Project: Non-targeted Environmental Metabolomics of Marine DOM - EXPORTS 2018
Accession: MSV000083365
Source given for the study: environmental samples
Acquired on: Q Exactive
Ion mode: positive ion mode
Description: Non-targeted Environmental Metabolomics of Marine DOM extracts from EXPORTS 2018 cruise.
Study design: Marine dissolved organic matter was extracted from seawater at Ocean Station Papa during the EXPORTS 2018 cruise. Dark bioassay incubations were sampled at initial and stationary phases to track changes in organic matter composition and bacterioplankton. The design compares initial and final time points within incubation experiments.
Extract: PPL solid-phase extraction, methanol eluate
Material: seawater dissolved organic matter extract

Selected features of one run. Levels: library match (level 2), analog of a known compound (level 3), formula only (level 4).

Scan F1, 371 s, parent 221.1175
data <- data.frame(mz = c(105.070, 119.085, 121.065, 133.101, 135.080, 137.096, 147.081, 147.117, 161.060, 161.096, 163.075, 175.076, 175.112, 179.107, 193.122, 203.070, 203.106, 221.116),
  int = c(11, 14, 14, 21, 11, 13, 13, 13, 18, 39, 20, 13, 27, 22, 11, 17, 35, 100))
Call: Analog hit: Eremofortin B | CC(C)=C1CC2(C)C(=CC1=O)C1OC1C(O)C2C | [M+H]+ | delta -28.0313 | -C2H4. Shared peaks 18, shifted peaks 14. That gives C13H16O3 ([M+H]+). The formula is firmer than the structure.
Annotated peaks: 105.070: C8H9+ loss of C5H8O3 | 119.085: C9H11+ loss of C4H6O3 | 121.065: C8H9O+ loss of C5H8O2 | 133.101: C10H13+ loss of C3H4O3 | 135.080: C9H11O+ loss of C4H6O2 | 137.096: C9H13O+ loss of C4H4O2 | 147.081: C10H11O+ loss of C3H6O2 | 147.117: C11H15+ loss of C2H2O3 | 161.060: C10H9O2+ loss of C3H8O | 161.096: C11H13O+ loss of C2H4O2 | 163.075: C10H11O2+ loss of C3H6O | 175.112: C12H15O+ loss of CH2O2 | 179.107: C11H15O2+ loss of C2H2O | 193.122: C12H17O2+ loss of CO | 203.106: C13H15O2+ loss of H2O | 221.116: C13H17O3+ (precursor)

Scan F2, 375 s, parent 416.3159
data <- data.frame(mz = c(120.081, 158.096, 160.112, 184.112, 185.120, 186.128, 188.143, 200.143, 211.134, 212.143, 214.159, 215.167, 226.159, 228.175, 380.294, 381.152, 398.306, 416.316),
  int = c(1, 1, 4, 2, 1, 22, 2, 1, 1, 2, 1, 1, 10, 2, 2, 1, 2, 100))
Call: Composition C26H42NO3+; not identified further. Confidence 0.91.
Annotated peaks: 158.096: C11H12N+ | 160.112: C11H14N+ | 184.112: C13H14N+ | 186.128: C13H16N+ | 188.143: C13H18N+ | 200.143: C14H18N+ | 212.143: C15H18N+ | 226.159: C16H20N+ loss of C10H22O3 | 228.175: C16H22N+ loss of C10H20O3 | 380.294: C26H38NO+ loss of 2 H2O | 398.306: C26H40NO2+ loss of H2O | 416.316: C26H42NO3+ (precursor)

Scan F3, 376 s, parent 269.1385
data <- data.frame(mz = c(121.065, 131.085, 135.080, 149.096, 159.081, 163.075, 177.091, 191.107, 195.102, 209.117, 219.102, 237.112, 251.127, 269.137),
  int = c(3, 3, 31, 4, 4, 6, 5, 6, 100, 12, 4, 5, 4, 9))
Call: Composition C14H21O5+; not identified further. Confidence 1.00.
Annotated peaks: 135.080: C9H11O+ loss of C5H10O4 | 163.075: C10H11O2+ loss of C4H10O3 | 177.091: C11H13O2+ loss of C3H8O3 | 191.107: C12H15O2+ loss of C2H6O3 | 195.102: C11H15O3+ loss of C3H6O2 | 209.117: C12H17O3+ loss of C2H4O2 | 237.112: C13H17O4+ loss of CH4O | 251.127: C14H19O4+ loss of H2O | 269.137: C14H21O5+ (precursor)

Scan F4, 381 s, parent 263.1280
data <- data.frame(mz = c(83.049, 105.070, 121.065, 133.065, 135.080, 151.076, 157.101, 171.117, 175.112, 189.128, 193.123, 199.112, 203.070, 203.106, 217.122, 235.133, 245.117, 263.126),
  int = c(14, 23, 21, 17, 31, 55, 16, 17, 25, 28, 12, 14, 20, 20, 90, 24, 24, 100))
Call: C15H18O4, [M+H]+: CC1C(=O)OC2C3=C(CO)C(=O)C=CC3(C)CCC12 or an isomer (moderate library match). Alternative with the same formula: 9-(hydroxymethyl)-3,6-dimethyl-3,3a,4,5,9a,9b-hexahydroazuleno[4,5-b]furan-2,7-dione (CC1=C2C(=O)C=C(CO)C2C2OC(=O)C(C)C2CC1).
Annotated peaks: 83.049: C5H7O+ loss of C10H12O3 | 105.070: C8H9+ loss of C7H10O4 | 121.065: C8H9O+ loss of C7H10O3 | 133.065: C9H9O+ loss of C6H10O3 | 135.080: C9H11O+ loss of C6H8O3 | 157.101: C12H13+ loss of C3H6O4 | 171.117: C13H15+ loss of C2H4O4 | 175.112: C12H15O+ loss of C3H4O3 | 189.128: C13H17O+ loss of C2H2O3 | 199.112: C14H15O+ loss of CH2O2 + H2O | 203.106: C13H15O2+ loss of C2H4O2 | 217.122: C14H17O2+ loss of CH2O2 | 245.117: C15H17O3+ loss of H2O | 263.126: C15H19O4+ (precursor)

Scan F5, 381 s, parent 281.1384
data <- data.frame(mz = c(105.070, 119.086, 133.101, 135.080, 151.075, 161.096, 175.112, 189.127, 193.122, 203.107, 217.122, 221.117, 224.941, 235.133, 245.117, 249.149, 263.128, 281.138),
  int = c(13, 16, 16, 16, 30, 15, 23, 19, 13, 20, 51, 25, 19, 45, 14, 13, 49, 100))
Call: Composition C15H21O5+; not identified further. Confidence 1.00.
Annotated peaks: 105.070: C8H9+ loss of C7H12O5 | 119.086: C9H11+ loss of C6H10O5 | 133.101: C10H13+ loss of C5H8O5 | 135.080: C9H11O+ loss of C6H10O4 | 151.075: C9H11O2+ loss of C6H10O3 | 161.096: C11H13O+ loss of C4H8O4 | 175.112: C12H15O+ loss of C3H6O4 | 189.127: C13H17O+ loss of C2H4O4 | 193.122: C12H17O2+ loss of C3H4O3 | 203.107: C13H15O2+ loss of C2H6O3 | 217.122: C14H17O2+ loss of CH2O2 + H2O | 221.117: C13H17O3+ loss of C2H4O2 | 235.133: C14H19O3+ loss of CH2O2 | 245.117: C15H17O3+ loss of 2 H2O | 263.128: C15H19O4+ loss of H2O | 281.138: C15H21O5+ (precursor)

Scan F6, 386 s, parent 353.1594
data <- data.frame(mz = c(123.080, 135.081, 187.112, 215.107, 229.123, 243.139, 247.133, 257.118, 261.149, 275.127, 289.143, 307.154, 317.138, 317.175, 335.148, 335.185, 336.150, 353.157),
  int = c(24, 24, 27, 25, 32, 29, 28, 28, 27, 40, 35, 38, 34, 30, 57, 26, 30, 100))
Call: Not annotated.

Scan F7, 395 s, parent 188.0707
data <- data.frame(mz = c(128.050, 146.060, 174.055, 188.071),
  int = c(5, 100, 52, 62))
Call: Composition C11H10NO2+; not identified further. Confidence 1.00.
Annotated peaks: 128.050: C9H6N+ loss of C2H4O2 | 146.060: C9H8NO+ loss of C2H2O | 174.055: C10H8NO2+ loss of CH2 | 188.071: C11H10NO2+ (precursor)

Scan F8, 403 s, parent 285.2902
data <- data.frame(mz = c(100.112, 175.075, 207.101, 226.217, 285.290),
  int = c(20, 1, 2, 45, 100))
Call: Composition C17H37N2O+; not identified further. Confidence 0.96.
Annotated peaks: 100.112: C6H14N+ loss of C11H23NO | 226.217: C14H28NO+ loss of C3H9N | 285.290: C17H37N2O+ (precursor)

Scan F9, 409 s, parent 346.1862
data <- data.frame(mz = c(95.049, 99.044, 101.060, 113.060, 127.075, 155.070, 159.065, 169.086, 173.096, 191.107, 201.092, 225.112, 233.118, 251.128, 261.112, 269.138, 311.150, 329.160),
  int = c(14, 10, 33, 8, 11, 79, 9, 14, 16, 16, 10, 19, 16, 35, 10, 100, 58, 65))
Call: C16H28NO7+; most likely C16H24O7 as [M+NH4]+. No structure assigned. Confidence 0.98.
Annotated peaks: 95.049: C6H7O+ | 99.044: C5H7O2+ | 101.060: C5H9O2+ | 113.060: C6H9O2+ | 127.075: C7H11O2+ | 155.070: C8H11O3+ loss of C8H17NO4 | 159.065: C7H11O4+ loss of C9H17NO3 | 169.086: C9H13O3+ loss of C7H15NO4 | 173.096: C12H13O+ loss of C4H15NO6 | 201.092: C13H13O2+ loss of C3H15NO5 | 225.112: C12H17O4+ loss of C4H11NO3 | 233.118: C14H17O3+ loss of C2H11NO4 | 251.128: C14H19O4+ loss of C2H9NO3 | 261.112: C15H17O4+ loss of CH11NO3 | 269.138: C14H21O5+ loss of C2H7NO2 | 311.150: C16H23O6+ loss of H2O + NH3 | 329.160: C16H25O7+ loss of NH3

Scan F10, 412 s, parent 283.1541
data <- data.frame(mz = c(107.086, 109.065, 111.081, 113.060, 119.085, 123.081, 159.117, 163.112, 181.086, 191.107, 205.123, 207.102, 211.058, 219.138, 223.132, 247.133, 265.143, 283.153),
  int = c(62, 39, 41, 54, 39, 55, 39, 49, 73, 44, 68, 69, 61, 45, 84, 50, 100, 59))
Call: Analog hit: Damsin | C=C1C(=O)OC2C1CCC(C)C1CCC(=O)C12C | [M+H]+ | delta +34.0055 | +H2O2. 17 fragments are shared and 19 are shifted. Ion C15H23O5+, neutral C15H22O5. The link is tentative.
Annotated peaks: 107.086: C8H11+ loss of C7H12O5 | 109.065: C7H9O+ loss of C8H14O4 | 113.060: C6H9O2+ loss of C9H14O3 | 119.085: C9H11+ loss of C6H12O5 | 159.117: C12H15+ loss of C3H8O5 | 181.086: C10H13O3+ loss of C5H10O2 | 191.107: C12H15O2+ loss of C3H8O3 | 205.123: C13H17O2+ loss of C2H6O3 | 207.102: C12H15O3+ loss of C3H8O2 | 219.138: C14H19O2+ loss of CH2O2 + H2O | 223.132: C13H19O3+ loss of C2H4O2 | 247.133: C15H19O3+ loss of 2 H2O | 265.143: C15H21O4+ loss of H2O | 283.153: C15H23O5+ (precursor)

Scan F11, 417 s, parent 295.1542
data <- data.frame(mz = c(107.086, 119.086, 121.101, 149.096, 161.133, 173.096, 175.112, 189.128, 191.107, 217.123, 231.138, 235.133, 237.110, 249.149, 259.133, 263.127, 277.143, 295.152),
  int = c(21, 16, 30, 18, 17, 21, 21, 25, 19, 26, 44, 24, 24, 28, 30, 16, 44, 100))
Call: Level 3: related to the [M+H-H2O]+ ion of artemisinin, CC1CCC2C(C)C(=O)OC3OC4(C)CCC1C32OO4, with +CH2O (+30.0106 Da). (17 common, 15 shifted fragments) That gives C16H23O5+. The link is tentative.
Annotated peaks: 107.086: C8H11+ loss of C8H12O5 | 119.086: C9H11+ loss of C7H12O5 | 121.101: C9H13+ loss of C7H10O5 | 149.096: C10H13O+ loss of C6H10O4 | 173.096: C12H13O+ loss of C4H10O4 | 175.112: C12H15O+ loss of C4H8O4 | 189.128: C13H17O+ loss of C3H6O4 | 191.107: C12H15O2+ loss of C4H8O3 | 217.123: C14H17O2+ loss of C2H6O3 | 231.138: C15H19O2+ loss of CH2O2 + H2O | 235.133: C14H19O3+ loss of C2H4O2 | 249.149: C15H21O3+ loss of CH2O2 | 259.133: C16H19O3+ loss of 2 H2O | 277.143: C16H21O4+ loss of H2O | 295.152: C16H23O5+ (precursor)

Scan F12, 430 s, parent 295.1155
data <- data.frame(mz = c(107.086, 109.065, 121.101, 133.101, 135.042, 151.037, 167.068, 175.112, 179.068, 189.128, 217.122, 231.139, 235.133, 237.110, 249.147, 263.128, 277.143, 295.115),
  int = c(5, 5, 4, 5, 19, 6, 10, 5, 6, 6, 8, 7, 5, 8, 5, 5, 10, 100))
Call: C13H20NaO6+; most likely C13H20O6 as [M+Na]+. No structure assigned. Confidence 0.94.
Annotated peaks: 107.086: C8H11+ loss of C5H9NaO6 | 109.065: C7H9O+ loss of C6H11NaO5 | 121.101: C9H13+ loss of C4H7NaO6 | 133.101: C10H13+ loss of C3H7NaO6 | 135.042: C6H8NaO2+ loss of C7H12O4 | 151.037: C6H8NaO3+ loss of C7H12O3 | 167.068: C7H12NaO3+ loss of C6H8O3 | 175.112: C12H15O+ loss of CH5NaO5 | 179.068: C8H12NaO3+ loss of C5H8O3 | 237.110: C11H18NaO4+ loss of C2H2O2 | 295.115: C13H20NaO6+ (precursor)

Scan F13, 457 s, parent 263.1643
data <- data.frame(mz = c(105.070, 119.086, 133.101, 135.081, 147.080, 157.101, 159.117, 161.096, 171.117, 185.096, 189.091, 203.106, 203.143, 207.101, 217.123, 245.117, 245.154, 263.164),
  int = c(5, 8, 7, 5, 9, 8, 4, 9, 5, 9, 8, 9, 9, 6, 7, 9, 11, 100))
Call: Composition C16H23O3+; not identified further. Confidence 1.00.
Annotated peaks: 105.070: C8H9+ loss of C8H14O3 | 119.086: C9H11+ loss of C7H12O3 | 133.101: C10H13+ loss of C6H10O3 | 135.081: C9H11O+ loss of C7H12O2 | 147.080: C10H11O+ loss of C6H12O2 | 157.101: C12H13+ loss of C4H10O3 | 159.117: C12H15+ loss of C4H8O3 | 161.096: C11H13O+ loss of C5H10O2 | 171.117: C13H15+ loss of C3H8O3 | 185.096: C13H13O+ loss of C3H10O2 | 189.091: C12H13O2+ loss of C4H10O | 203.106: C13H15O2+ loss of C3H8O | 203.143: C14H19O+ loss of C2H4O2 | 207.101: C12H15O3+ loss of C4H8 | 217.123: C14H17O2+ loss of C2H6O | 245.154: C16H21O2+ loss of H2O | 263.164: C16H23O3+ (precursor)

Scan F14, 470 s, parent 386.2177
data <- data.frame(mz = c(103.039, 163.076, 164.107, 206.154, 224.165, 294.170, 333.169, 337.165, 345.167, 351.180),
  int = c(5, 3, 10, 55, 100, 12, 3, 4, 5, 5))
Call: Composition C19H32NO7+; not identified further. Confidence 1.00.
Annotated peaks: 103.039: C4H7O3+ | 164.107: C10H14NO+ | 206.154: C13H20NO+ loss of C6H12O6 | 224.165: C13H22NO2+ loss of C6H10O5 | 294.170: C16H24NO4+ loss of C3H8O3 | 351.180: C19H27O6+ loss of H2O + NH3

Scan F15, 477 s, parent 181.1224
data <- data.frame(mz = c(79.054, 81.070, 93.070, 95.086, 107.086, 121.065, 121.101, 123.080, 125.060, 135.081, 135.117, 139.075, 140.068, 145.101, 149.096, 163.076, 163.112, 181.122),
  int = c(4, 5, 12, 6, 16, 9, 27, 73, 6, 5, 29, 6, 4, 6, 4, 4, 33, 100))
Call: Composition C11H17O2+; not identified further. Confidence 1.00.
Annotated peaks: 79.054: C6H7+ loss of C5H10O2 | 81.070: C6H9+ loss of C5H8O2 | 93.070: C7H9+ loss of C4H8O2 | 95.086: C7H11+ loss of C4H6O2 | 107.086: C8H11+ loss of C3H6O2 | 121.065: C8H9O+ loss of C3H8O | 121.101: C9H13+ loss of C2H4O2 | 125.060: C7H9O2+ loss of C4H8 | 135.081: C9H11O+ loss of C2H6O | 135.117: C10H15+ loss of CH2O2 | 139.075: C8H11O2+ loss of C3H6 | 145.101: C11H13+ loss of 2 H2O | 149.096: C10H13O+ loss of CH4O | 163.112: C11H15O+ loss of H2O | 181.122: C11H17O2+ (precursor)

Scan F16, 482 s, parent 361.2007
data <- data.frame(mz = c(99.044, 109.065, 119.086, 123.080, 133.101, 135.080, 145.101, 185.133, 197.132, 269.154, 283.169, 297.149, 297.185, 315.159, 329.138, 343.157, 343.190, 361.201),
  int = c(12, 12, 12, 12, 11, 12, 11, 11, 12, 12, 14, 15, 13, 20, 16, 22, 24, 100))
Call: Composition C21H29O5+; not identified further. Confidence 0.99.
Possible structures for C21H28O5 [M+H]+ (probability): COC1=CC(C)C2CC3OC(=O)CC4C(C)=CC(O)C(C2(C)C1=O)C34C (in silico) 0.06 | Cortisone, CC12CCC(=O)C=C1CCC1C2C(=O)CC2(C)C1CCC2(O)C(=O)CO 0.04 | not listed 0.90
Annotated peaks: 99.044: C5H7O2+ | 109.065: C7H9O+ | 119.086: C9H11+ | 133.101: C10H13+ | 135.080: C9H11O+ | 145.101: C11H13+ | 185.133: C14H17+ loss of C7H12O5 | 197.132: C15H17+ loss of C6H12O5 | 269.154: C18H21O2+ loss of C3H8O3 | 283.169: C19H23O2+ loss of C2H6O3 | 297.149: C19H21O3+ loss of C2H8O2 | 297.185: C20H25O2+ loss of CH2O2 + H2O | 315.159: C19H23O4+ loss of C2H6O | 343.190: C21H27O4+ loss of H2O | 361.201: C21H29O5+ (precursor)

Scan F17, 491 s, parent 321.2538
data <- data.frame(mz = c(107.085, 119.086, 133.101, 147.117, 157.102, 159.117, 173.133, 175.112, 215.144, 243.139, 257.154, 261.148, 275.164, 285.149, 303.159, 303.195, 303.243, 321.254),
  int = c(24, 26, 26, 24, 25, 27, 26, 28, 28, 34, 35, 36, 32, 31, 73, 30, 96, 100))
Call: Composition C19H33N2O2+; not identified further. Confidence 0.99.
Annotated peaks: 107.085: C8H11+ | 119.086: C9H11+ | 133.101: C10H13+ loss of C9H20N2O2 | 147.117: C11H15+ loss of C8H18N2O2 | 157.102: C12H13+ loss of C7H20N2O2 | 159.117: C12H15+ loss of C7H18N2O2 | 173.133: C13H17+ loss of C6H16N2O2 | 175.112: C12H15O+ loss of C7H18N2O | 303.243: C19H31N2O+ loss of H2O | 321.254: C19H33N2O2+ (precursor)

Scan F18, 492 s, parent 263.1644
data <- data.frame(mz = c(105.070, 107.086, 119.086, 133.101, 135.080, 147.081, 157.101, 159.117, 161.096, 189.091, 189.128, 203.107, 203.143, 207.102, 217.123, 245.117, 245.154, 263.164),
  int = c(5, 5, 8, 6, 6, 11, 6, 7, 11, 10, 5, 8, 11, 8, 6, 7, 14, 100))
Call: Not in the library, but it fragments like Damsin (C=C1C(=O)OC2C1CCC(C)C1CCC(=O)C12C) offset by +14.0157 = +CH2. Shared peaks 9, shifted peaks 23. Likely C16H22O3, observed as [M+H]+. The formula is firmer than the structure.
Annotated peaks: 105.070: C8H9+ loss of C8H14O3 | 107.086: C8H11+ loss of C8H12O3 | 119.086: C9H11+ loss of C7H12O3 | 133.101: C10H13+ loss of C6H10O3 | 135.080: C9H11O+ loss of C7H12O2 | 147.081: C10H11O+ loss of C6H12O2 | 157.101: C12H13+ loss of C4H10O3 | 159.117: C12H15+ loss of C4H8O3 | 161.096: C11H13O+ loss of C5H10O2 | 189.091: C12H13O2+ loss of C4H10O | 189.128: C13H17O+ loss of C3H6O2 | 203.107: C13H15O2+ loss of C3H8O | 203.143: C14H19O+ loss of C2H4O2 | 245.154: C16H21O2+ loss of H2O | 263.164: C16H23O3+ (precursor)

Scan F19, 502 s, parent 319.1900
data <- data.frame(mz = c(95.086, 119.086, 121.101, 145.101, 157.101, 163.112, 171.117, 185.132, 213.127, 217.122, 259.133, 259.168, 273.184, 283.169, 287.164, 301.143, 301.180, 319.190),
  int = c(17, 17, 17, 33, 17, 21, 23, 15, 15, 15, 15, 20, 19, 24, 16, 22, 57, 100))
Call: Level 3: related to the [M+H]+ ion of parthenolide, C=C1C(=O)OC2C1CCC(C)=CCCC1(C)OC21, with +C4H6O (+70.0419 Da). (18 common, 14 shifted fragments) Likely C19H26O4, observed as [M+H]+. The scaffold is a hypothesis.
Annotated peaks: 95.086: C7H11+ | 119.086: C9H11+ | 121.101: C9H13+ loss of C10H14O4 | 145.101: C11H13+ loss of C8H14O4 | 157.101: C12H13+ loss of C7H14O4 | 163.112: C11H15O+ loss of C8H12O3 | 171.117: C13H15+ loss of C6H12O4 | 185.132: C14H17+ loss of C5H10O4 | 213.127: C15H17O+ loss of C4H10O3 | 217.122: C14H17O2+ loss of C5H10O2 | 259.133: C16H19O3+ loss of C3H8O | 259.168: C17H23O2+ loss of C2H4O2 | 283.169: C19H23O2+ loss of 2 H2O | 301.180: C19H25O3+ loss of H2O | 319.190: C19H27O4+ (precursor)

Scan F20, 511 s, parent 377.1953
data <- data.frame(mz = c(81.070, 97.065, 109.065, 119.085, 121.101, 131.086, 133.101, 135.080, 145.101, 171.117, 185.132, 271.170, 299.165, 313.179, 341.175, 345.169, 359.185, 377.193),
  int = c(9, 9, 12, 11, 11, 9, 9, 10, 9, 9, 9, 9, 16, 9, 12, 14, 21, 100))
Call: No annotation.

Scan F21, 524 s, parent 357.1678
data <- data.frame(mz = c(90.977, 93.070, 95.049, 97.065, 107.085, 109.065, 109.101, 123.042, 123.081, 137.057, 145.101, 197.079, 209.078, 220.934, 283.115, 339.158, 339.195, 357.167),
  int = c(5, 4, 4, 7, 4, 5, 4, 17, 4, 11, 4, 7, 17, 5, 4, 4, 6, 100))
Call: Composition C19H26NaO5+; not identified further. Another ion of the same compound would help confirm this. Confidence 0.96.
Annotated peaks: 93.070: C7H9+ | 95.049: C6H7O+ | 97.065: C6H9O+ | 107.085: C8H11+ | 109.065: C7H9O+ | 109.101: C8H13+ | 123.042: C5H8NaO2+ | 137.057: C6H10NaO2+ | 145.101: C11H13+ | 197.079: C8H14NaO4+ loss of C11H12O | 209.078: C9H14NaO4+ loss of C10H12O | 339.158: C19H24NaO4+ loss of H2O | 357.167: C19H26NaO5+ (precursor)

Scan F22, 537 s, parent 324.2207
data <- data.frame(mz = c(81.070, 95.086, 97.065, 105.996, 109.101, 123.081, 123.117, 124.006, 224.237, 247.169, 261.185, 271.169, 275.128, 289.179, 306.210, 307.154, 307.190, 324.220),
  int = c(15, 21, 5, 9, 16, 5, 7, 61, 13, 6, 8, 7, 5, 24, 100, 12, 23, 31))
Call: C15H34NO4S+; most likely C15H33NO4S as [M+H]+. No structure assigned. Likely class: Organic sulfonic acids and derivatives. Confidence 0.94.
Possible structures for C15H33NO4S [M+H]+ (probability): CCCCCCCCCCCCC(O)C(N)CS(=O)(=O)O (in silico) 0.13 | CC(C)CCCCCCCCCC(O)C(N)CS(=O)(=O)O (in silico) 0.03 | not listed 0.84
Annotated peaks: 81.070: C6H9+ | 95.086: C7H11+ | 97.065: C6H9O+ | 105.996: C2H4NO2S+ | 109.101: C8H13+ | 123.117: C9H15+ | 124.006: C2H6NO3S+ | 224.237: C15H30N+ loss of H4O4S | 306.210: C15H32NO3S+ loss of H2O | 324.220: C15H34NO4S+ (precursor)

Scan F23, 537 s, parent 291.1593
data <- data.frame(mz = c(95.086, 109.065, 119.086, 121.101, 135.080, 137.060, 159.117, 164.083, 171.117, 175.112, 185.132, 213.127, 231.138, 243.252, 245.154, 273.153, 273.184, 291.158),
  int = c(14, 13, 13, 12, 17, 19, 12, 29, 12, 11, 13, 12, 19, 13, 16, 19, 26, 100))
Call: Composition C17H23O4+; not identified further. Confidence 1.00.
Annotated peaks: 95.086: C7H11+ loss of C10H12O4 | 109.065: C7H9O+ loss of C10H14O3 | 119.086: C9H11+ loss of C8H12O4 | 121.101: C9H13+ loss of C8H10O4 | 135.080: C9H11O+ loss of C8H12O3 | 137.060: C8H9O2+ loss of C9H14O2 | 159.117: C12H15+ loss of C5H8O4 | 164.083: C10H12O2+• | 171.117: C13H15+ loss of C4H8O4 | 175.112: C12H15O+ loss of C5H8O3 | 185.132: C14H17+ loss of C3H6O4 | 213.127: C15H17O+ loss of C2H6O3 | 231.138: C15H19O2+ loss of C2H4O2 | 245.154: C16H21O2+ loss of CH2O2 | 291.158: C17H23O4+ (precursor)

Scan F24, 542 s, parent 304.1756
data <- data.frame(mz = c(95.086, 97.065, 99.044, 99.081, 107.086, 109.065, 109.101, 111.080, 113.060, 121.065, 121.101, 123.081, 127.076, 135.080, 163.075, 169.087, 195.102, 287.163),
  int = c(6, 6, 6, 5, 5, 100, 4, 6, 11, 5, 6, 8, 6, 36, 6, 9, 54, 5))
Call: C14H26NO6+; most likely C14H22O6 as [M+NH4]+. No structure assigned. Confidence 0.93.
Annotated peaks: 95.086: C7H11+ | 97.065: C6H9O+ | 99.044: C5H7O2+ | 99.081: C6H11O+ | 107.086: C8H11+ loss of C6H15NO6 | 109.065: C7H9O+ loss of C7H17NO5 | 109.101: C8H13+ loss of C6H13NO6 | 111.080: C7H11O+ loss of C7H15NO5 | 113.060: C6H9O2+ loss of C8H17NO4 | 121.065: C8H9O+ loss of C6H17NO5 | 121.101: C9H13+ loss of C5H13NO6 | 127.076: C7H11O2+ loss of C7H15NO4 | 135.080: C9H11O+ loss of C5H15NO5 | 163.075: C10H11O2+ loss of C4H15NO4 | 169.087: C9H13O3+ loss of C5H13NO3 | 195.102: C11H15O3+ loss of C3H11NO3

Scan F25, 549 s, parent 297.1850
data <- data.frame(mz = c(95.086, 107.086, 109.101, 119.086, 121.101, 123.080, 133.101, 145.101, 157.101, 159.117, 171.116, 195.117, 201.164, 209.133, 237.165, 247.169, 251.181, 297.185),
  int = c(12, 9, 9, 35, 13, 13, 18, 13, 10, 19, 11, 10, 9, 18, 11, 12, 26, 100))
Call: Composition C20H25O2+; not identified further. Confidence 1.00.
Annotated peaks: 95.086: C7H11+ | 107.086: C8H11+ loss of C12H14O2 | 109.101: C8H13+ loss of C12H12O2 | 119.086: C9H11+ loss of C11H14O2 | 121.101: C9H13+ loss of C11H12O2 | 133.101: C10H13+ loss of C10H12O2 | 145.101: C11H13+ loss of C9H12O2 | 157.101: C12H13+ loss of C8H12O2 | 159.117: C12H15+ loss of C8H10O2 | 171.116: C13H15+ loss of C7H10O2 | 195.117: C15H15+ loss of C5H10O2 | 201.164: C15H21+ loss of C5H4O2 | 209.133: C16H17+ loss of C4H8O2 | 247.169: C16H23O2+ loss of C4H2 | 297.185: C20H25O2+ (precursor)

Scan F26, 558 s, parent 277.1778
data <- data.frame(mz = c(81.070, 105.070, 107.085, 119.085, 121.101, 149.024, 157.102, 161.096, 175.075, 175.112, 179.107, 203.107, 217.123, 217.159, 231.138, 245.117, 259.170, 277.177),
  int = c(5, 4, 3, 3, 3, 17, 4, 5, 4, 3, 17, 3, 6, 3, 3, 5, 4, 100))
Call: Composition C15H26NaO3+; not identified further. Another ion of the same compound would help confirm this. Confidence 0.98.
Annotated peaks: 81.070: C6H9+ loss of C9H17NaO3 | 105.070: C8H9+ loss of C7H17NaO3 | 107.085: C8H11+ loss of C7H15NaO3 | 119.085: C9H11+ loss of C6H15NaO3 | 121.101: C9H13+ loss of C6H13NaO3 | 157.102: C12H13+ loss of C3H13NaO3 | 175.112: C12H15O+ loss of C3H11NaO2 | 179.107: C11H15O2+ loss of C4H11NaO | 217.159: C15H21O+ loss of H5NaO2 | 277.177: C15H26NaO3+ (precursor)

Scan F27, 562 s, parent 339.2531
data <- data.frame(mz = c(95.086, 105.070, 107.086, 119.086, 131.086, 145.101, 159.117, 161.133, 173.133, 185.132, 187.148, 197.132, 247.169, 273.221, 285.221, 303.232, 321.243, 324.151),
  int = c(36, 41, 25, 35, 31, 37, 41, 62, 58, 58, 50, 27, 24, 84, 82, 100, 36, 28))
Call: Composition C20H35O4+; not identified further. Confidence 1.00.
Annotated peaks: 95.086: C7H11+ | 105.070: C8H9+ | 107.086: C8H11+ | 119.086: C9H11+ | 131.086: C10H11+ | 145.101: C11H13+ loss of C9H22O4 | 159.117: C12H15+ loss of C8H20O4 | 161.133: C12H17+ loss of C8H18O4 | 173.133: C13H17+ loss of C7H18O4 | 185.132: C14H17+ loss of C6H18O4 | 273.221: C19H29O+ loss of CH6O3 | 285.221: C20H29O+ loss of 3 H2O | 303.232: C20H31O2+ loss of 2 H2O | 321.243: C20H33O3+ loss of H2O

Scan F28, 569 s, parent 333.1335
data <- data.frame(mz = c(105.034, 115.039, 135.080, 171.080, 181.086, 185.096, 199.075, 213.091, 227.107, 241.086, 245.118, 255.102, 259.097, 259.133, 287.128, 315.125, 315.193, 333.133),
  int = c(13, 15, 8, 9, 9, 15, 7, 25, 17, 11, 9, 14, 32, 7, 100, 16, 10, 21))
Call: C18H21O6+; most likely C18H20O6 as [M+H]+. No structure assigned. Confidence 0.88.
Annotated peaks: 105.034: C7H5O+ | 115.039: C5H7O3+ | 135.080: C9H11O+ loss of C9H10O5 | 171.080: C12H11O+ loss of C6H10O5 | 181.086: C10H13O3+ loss of C8H8O3 | 185.096: C13H13O+ loss of C5H8O5 | 199.075: C13H11O2+ loss of C5H10O4 | 213.091: C14H13O2+ loss of C4H8O4 | 227.107: C15H15O2+ loss of C3H6O4 | 241.086: C15H13O3+ loss of C3H8O3 | 245.118: C15H17O3+ loss of C3H4O3 | 255.102: C16H15O3+ loss of C2H6O3 | 259.097: C15H15O4+ loss of C3H6O2 | 259.133: C16H19O3+ loss of C2H2O3 | 287.128: C17H19O4+ loss of CH2O2 | 333.133: C18H21O6+ (precursor)

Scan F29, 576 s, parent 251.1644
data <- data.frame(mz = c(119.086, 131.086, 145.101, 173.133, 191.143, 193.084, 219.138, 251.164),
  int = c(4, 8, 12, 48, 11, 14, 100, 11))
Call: Level 3: related to the [M+H]+ ion of Methyl jasmonate, CCC=CCC1C(=O)CCC1CC(=O)OC, with +C2H2 (+26.0157 Da). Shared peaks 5, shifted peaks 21. That gives C15H22O3 ([M+H]+). The scaffold is a hypothesis.
Annotated peaks: 119.086: C9H11+ loss of C6H12O3 | 131.086: C10H11+ loss of C5H12O3 | 145.101: C11H13+ loss of C4H10O3 | 173.133: C13H17+ loss of C2H6O3 | 191.143: C13H19O+ loss of C2H4O2 | 219.138: C14H19O2+ loss of CH4O | 251.164: C15H23O3+ (precursor)
